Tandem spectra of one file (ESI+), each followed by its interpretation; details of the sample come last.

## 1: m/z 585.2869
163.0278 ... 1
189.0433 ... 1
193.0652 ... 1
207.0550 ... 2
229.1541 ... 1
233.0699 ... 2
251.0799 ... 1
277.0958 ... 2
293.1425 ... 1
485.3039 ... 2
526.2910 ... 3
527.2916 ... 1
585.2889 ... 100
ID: No confident match or formula. Retention 3.0 min.

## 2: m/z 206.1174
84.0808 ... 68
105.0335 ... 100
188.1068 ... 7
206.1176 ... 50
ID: Fragments: 188.1068 C12H14NO+, 105.0335 C7H5O+, 84.0808 C5H10N+. C12H16NO2+; most likely C12H15NO2 as [M+H]+. No structure assigned. Likely class: Benzene and substituted derivatives. (p = 1.00). Retention 3.0 min.
Candidates for C12H15NO2 [M+H]+, with the chance of each: [2-(hydroxymethyl)pyrrolidin-1-yl]-phenylmethanone, O=C(c1ccccc1)N1CCCC1CO, p=0.18; not listed, p=0.82

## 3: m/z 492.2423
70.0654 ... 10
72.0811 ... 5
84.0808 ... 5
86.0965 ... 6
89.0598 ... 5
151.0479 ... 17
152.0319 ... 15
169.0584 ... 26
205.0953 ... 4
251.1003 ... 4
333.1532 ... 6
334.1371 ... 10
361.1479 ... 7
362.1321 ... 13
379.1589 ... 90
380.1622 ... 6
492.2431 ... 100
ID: C21H35N5NaO7+; most likely C21H35N5O7 as [M+Na]+. No structure assigned. (p = 0.92). Retention 3.0 min.
Candidates for C21H35N5O7 [M+Na]+, with the chance of each: CCC(C)C(NC(=O)C(CCC(N)=O)NC(=O)C(NC(=O)C1CCC(=O)N1)C(C)C)C(=O)O (in silico), p=0.11; CC(C)CC(NC(=O)C(CCC(N)=O)NC(=O)C(NC(=O)C1CCC(=O)N1)C(C)C)C(=O)O (in silico), p=0.03; not listed, p=0.86

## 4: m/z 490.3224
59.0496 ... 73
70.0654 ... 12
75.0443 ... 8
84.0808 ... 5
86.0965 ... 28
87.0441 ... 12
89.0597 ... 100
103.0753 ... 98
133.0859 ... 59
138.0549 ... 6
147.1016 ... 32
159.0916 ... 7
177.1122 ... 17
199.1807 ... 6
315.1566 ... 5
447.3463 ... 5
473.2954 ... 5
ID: Fragment formulas: 103.0753 C5H11O2+, 89.0597 C4H9O2+, 59.0496 C3H7O+. Ion formula C21H48NO11+; adduct and structure open. Likely class: Organooxygen compounds. (p = 1.00). Retention 3.1 min.

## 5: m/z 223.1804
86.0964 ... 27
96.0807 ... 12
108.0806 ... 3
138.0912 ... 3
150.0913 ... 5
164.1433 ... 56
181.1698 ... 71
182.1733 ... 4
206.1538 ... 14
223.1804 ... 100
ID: Assigned ions: 181.1698 C11H21N2+, 164.1433 C11H18N+, 86.0964 C5H12N+. C13H23N2O+; most likely C13H22N2O as [M+H]+. No structure assigned. (p = 0.94). Retention 3.5 min.

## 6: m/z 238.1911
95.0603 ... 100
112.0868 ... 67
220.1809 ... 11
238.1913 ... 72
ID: Main product ions: 220.1809 C13H22N3+, 112.0868 C5H10N3+, 95.0603 C5H7N2+. C13H24N3O+; most likely C13H23N3O as [M+H]+. No structure assigned. (p = 0.99). Retention 3.5 min.

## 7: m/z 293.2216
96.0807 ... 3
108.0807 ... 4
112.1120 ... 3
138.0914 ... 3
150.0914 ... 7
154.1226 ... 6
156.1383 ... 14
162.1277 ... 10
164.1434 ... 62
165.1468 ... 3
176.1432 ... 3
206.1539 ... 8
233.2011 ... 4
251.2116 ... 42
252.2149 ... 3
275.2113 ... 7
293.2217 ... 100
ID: Assigned ions: 275.2113 C17H27N2O+, 251.2116 C15H27N2O+, 206.1539 C13H20NO+, 164.1434 C11H18N+, 162.1277 C11H16N+, 156.1383 C9H18NO+. C17H29N2O2+; most likely C17H28N2O2 as [M+H]+. No structure assigned. (p = 0.91). Retention 3.7 min.

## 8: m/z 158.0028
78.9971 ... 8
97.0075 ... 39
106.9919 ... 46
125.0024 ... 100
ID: Unassigned. Retention 3.9 min.

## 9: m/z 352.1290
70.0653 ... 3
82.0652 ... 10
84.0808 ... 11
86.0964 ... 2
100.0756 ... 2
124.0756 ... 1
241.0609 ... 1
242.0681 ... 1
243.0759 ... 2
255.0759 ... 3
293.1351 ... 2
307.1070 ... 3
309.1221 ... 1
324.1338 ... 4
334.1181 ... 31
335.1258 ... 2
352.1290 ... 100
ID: Fragments: 334.1181 C19H16N3O3+, 324.1338 C18H18N3O3+, 307.1070 C18H15N2O3+, 255.0759 C14H11N2O3+, 84.0808 C5H10N+, 82.0652 C5H8N+. C19H18N3O4+; most likely C19H17N3O4 as [M+H]+. No structure assigned. (p = 0.78). Retention 4.2 min.

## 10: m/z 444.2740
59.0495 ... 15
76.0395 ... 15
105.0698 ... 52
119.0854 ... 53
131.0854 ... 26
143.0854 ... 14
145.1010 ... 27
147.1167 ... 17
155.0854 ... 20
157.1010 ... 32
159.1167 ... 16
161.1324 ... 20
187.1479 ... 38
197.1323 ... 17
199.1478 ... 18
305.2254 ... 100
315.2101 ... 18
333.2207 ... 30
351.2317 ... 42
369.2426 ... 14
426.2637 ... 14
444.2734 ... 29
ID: Peaks explained: 351.2317 C24H31O2+, 305.2254 C23H29+, 187.1479 C14H19+, 157.1010 C12H13+, 119.0854 C9H11+, 105.0698 C8H9+. Best ion formula, uncertain: C26H38NO5+. (p = 0.86). Retention 4.2 min.

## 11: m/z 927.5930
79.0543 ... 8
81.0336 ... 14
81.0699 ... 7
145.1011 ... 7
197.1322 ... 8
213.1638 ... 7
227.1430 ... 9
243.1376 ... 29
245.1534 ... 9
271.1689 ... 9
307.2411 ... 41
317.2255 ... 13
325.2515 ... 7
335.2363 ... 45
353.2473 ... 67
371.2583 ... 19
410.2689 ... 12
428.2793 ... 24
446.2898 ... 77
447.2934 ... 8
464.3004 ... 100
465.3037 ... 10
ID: Fragments: 464.3004 C26H42NO6+, 446.2898 C26H40NO5+, 353.2473 C24H33O2+, 335.2363 C24H31O+, 307.2411 C23H31+, 243.1376 C16H19O2+. Ion formula C52H83N2O12+; adduct and structure open. (p = 0.97). Retention 4.2 min.

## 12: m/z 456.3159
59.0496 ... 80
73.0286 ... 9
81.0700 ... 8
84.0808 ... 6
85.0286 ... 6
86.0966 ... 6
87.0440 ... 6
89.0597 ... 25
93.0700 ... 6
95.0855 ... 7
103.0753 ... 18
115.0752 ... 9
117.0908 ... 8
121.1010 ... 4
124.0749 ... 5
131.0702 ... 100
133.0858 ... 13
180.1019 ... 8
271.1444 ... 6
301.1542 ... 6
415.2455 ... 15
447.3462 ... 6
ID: Main product ions: 131.0702 C6H11O3+, 115.0752 C6H11O2+, 103.0753 C5H11O2+, 89.0597 C4H9O2+, 73.0286 C3H5O2+, 59.0496 C3H7O+. C21H46NO9+; most likely C21H42O9 as [M+NH4]+. No structure assigned. (p = 0.92). Retention 4.3 min.
Candidates for C21H42O9 [M+NH4]+, with the chance of each: CC(O)COC(C)COC(C)COC(C)COC(C)COC(C)COCCC(=O)O, p=0.08; CC(O)COC(C)COC(C)COC(C)COC(C)COC(C)COC(C)C(=O)O (in silico), p=0.06; not listed, p=0.86

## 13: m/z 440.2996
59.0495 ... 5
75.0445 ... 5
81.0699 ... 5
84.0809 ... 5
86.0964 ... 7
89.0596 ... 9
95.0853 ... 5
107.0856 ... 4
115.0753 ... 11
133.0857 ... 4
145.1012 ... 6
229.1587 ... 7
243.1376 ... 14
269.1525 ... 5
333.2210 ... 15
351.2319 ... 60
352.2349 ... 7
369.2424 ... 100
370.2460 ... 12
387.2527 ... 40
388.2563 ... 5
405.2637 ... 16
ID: Peaks explained: 387.2527 C24H35O4+, 369.2424 C24H33O3+, 351.2319 C24H31O2+. C24H42NO6+; most likely C24H38O6 as [M+NH4]+. No structure assigned. (p = 0.95). Retention 4.4 min.
Candidates for C24H38O6 [M+NH4]+, with the chance of each: CC(CCC(=O)O)C1CCC2C3C(=O)C(O)C4CC(O)CCC4(C)C3CC(O)C12C, p=0.16; CC(CCC(=O)O)C1CCC2C3C(O)CC4CC(O)CCC4(C)C3C(=O)C(O)C12C, p=0.14; CC(CCC(=O)O)C1CCC2C3C(O)CC4CC(O)CCC4(C)C3CC(=O)OC12C, p=0.04; CC(CCC(=O)O)C1CCC2C3C(O)CC4CC(O)CCC4(C)C3(O)CC(=O)C12C, p=0.04; not listed, p=0.62

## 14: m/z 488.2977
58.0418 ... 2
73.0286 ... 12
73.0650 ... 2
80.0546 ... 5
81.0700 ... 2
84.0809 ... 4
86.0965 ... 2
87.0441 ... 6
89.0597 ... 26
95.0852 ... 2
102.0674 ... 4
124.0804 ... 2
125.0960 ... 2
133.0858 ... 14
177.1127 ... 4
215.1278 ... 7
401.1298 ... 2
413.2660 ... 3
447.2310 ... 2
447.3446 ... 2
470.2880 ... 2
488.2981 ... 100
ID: Fragment formulas: 413.2660 C24H38NaO4+, 215.1278 C11H19O4+, 87.0441 C4H7O2+, 86.0965 C5H12N+, 84.0809 C5H10N+, 73.0286 C3H5O2+. C26H43NNaO6+; most likely C26H43NO6 as [M+Na]+. No structure assigned. (p = 0.93). Retention 4.4 min.

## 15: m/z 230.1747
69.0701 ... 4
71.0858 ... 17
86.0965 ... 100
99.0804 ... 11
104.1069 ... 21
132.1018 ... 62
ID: Peaks explained: 132.1018 C6H14NO2+, 86.0965 C5H12N+, 71.0858 C5H11+. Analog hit: Leu-C7:0 | CCCCCCC(=O)NC(CC(C)C)C(=O)O | [M+H]+ | delta -14.0157 | -CH2. So [M+H]+ of C12H23NO3. Most simply one CH2 fewer (demethylated form or lower homolog), position undetermined. Retention 4.4 min.

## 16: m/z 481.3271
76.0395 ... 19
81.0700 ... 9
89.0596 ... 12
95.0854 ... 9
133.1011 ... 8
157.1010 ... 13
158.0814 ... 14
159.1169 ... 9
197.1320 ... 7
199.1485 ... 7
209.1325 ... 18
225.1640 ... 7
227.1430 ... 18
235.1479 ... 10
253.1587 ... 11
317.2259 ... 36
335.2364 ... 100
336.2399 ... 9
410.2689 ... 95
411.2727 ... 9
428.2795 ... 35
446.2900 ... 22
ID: Fragment formulas: 410.2689 C26H36NO3+, 335.2364 C24H31O+. C26H45N2O6+; most likely C26H41NO6 as [M+NH4]+. No structure assigned. (p = 0.94). Retention 4.5 min.
Candidates for C26H41NO6 [M+NH4]+, with the chance of each: 7-oxo-glycodeoxycholate, CC(CCC(=O)NCC(=O)O)C1CCC2C3C(=O)CC4CC(O)CCC4(C)C3CC(O)C12C, p=0.28; not listed, p=0.72

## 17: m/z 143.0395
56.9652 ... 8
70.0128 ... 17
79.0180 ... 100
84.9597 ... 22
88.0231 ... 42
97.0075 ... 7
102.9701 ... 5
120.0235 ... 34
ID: Unknown. Retention 4.5 min.

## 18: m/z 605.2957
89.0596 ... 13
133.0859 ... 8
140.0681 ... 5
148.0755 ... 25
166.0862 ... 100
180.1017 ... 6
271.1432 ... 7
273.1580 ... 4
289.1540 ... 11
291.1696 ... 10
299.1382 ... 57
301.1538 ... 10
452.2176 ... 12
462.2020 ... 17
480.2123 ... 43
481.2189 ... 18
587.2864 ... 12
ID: Assigned ions: 587.2864 C33H39N4O6+, 480.2123 C26H30N3O6+, 462.2020 C26H28N3O5+, 299.1382 C17H19N2O3+, 166.0862 C9H12NO2+, 148.0755 C9H10NO+. C33H41N4O7+; most likely C33H40N4O7 as [M+H]+. No structure assigned. Likely class: Tetrapyrroles and derivatives. (p = 0.94). Retention 4.5 min.

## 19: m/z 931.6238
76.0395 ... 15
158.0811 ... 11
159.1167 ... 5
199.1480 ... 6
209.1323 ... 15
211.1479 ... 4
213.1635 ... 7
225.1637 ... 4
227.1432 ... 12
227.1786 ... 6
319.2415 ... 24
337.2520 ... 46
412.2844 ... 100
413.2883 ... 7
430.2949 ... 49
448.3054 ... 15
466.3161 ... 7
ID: Assigned ions: 430.2949 C26H40NO4+, 412.2844 C26H38NO3+. Ion formula C52H87N2O12+; adduct and structure open. (p = 1.00). Retention 4.5 min.
Candidates for C26H43NO6 [2M+H]+, with the chance of each: glycocholic acid, CC(CCC(=O)NCC(=O)O)C1CCC2C3C(O)CC4CC(O)CCC4(C)C3CC(O)C12C, p=0.30; CC(CCC(=O)NCC(=O)O)C1CCC2C3(O)CCC4CC(O)CCC4(C)C3CC(O)C12C, p=0.08; glycohyocholic acid, CC(CCC(=O)NCC(=O)O)C1CCC2C3C(O)C(O)C4CC(O)CCC4(C)C3CCC12C, p=0.05; not listed, p=0.57

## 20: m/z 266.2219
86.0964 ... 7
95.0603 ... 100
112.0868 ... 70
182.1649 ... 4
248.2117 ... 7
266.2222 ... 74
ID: Peaks explained: 248.2117 C15H26N3+, 112.0868 C5H10N3+, 95.0603 C5H7N2+. C15H28N3O+; most likely C15H27N3O as [M+H]+. No structure assigned. (p = 1.00). Retention 4.6 min.

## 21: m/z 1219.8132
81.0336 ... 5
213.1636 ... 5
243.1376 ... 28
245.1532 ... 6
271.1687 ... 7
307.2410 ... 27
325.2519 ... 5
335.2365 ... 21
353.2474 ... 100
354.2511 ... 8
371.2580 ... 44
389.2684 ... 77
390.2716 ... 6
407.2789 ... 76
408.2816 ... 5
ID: Not annotated. Retention 4.6 min.

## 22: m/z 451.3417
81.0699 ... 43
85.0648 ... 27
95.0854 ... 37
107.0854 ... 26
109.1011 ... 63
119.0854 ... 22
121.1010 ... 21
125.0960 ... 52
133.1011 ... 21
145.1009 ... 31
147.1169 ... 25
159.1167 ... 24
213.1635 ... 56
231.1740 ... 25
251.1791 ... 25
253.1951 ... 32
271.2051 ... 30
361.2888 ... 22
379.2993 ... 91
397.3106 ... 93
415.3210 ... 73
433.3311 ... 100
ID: Fragments: 433.3311 C27H45O4+, 397.3106 C27H41O2+. C27H47O5+; most likely C27H46O5 as [M+H]+. No structure assigned. (p = 0.71). Retention 4.7 min.

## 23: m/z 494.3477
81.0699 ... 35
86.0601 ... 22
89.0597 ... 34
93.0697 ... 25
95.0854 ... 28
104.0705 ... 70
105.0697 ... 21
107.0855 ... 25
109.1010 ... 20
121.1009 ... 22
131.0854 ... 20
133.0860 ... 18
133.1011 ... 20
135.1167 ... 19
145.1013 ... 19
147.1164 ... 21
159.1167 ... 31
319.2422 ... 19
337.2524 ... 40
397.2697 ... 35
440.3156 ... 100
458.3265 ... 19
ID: Fragments: 440.3156 C28H42NO3+, 159.1167 C12H15+, 104.0705 C4H10NO2+, 95.0854 C7H11+, 93.0697 C7H9+, 81.0699 C6H9+. C28H48NO6+; most likely C28H47NO6 as [M+H]+. No structure assigned. (p = 0.94). Retention 4.7 min.

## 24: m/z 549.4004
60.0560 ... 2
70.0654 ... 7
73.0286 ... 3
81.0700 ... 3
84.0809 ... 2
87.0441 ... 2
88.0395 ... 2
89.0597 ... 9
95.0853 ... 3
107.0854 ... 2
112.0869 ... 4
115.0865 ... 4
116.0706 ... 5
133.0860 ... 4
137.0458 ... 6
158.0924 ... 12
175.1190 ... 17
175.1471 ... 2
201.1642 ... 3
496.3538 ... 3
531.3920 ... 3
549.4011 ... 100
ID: Arg-UDCA, CC(CCC(=O)NC(CCCNC(=N)N)C(=O)O)C1CCC2C3C(O)CC4CC(O)CCC4(C)C3CCC12C or a close isomer (C30H52N4O5, [M+H]+). (p = 0.91). Retention 4.7 min.

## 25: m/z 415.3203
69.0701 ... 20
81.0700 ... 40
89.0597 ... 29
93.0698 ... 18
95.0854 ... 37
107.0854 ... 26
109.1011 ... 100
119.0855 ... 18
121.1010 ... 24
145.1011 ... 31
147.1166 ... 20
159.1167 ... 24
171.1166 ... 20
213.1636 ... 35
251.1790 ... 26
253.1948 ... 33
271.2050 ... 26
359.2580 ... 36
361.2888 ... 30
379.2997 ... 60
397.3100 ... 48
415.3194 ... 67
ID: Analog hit: 5beta-Bufol | CC(CCCC(C)(O)CO)C1CCC2C3C(O)CC4CC(O)CCC4(C)C3CC(O)C12C | [M+H-2H2O]+ | delta -2.0157 | -H2. Ion formula C27H43O3+. Treat the relationship as a lead only. Retention 4.8 min.

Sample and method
Source: Homo sapiens
Mass spectrometer: Q Exactive
Study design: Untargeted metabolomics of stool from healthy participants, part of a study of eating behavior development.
Sample metadata: method: C18 RP-UHPLC, Q Exactive, positive mode; clinical group: healthy; extract: ethanol-water (9:1); material: stool
Dataset: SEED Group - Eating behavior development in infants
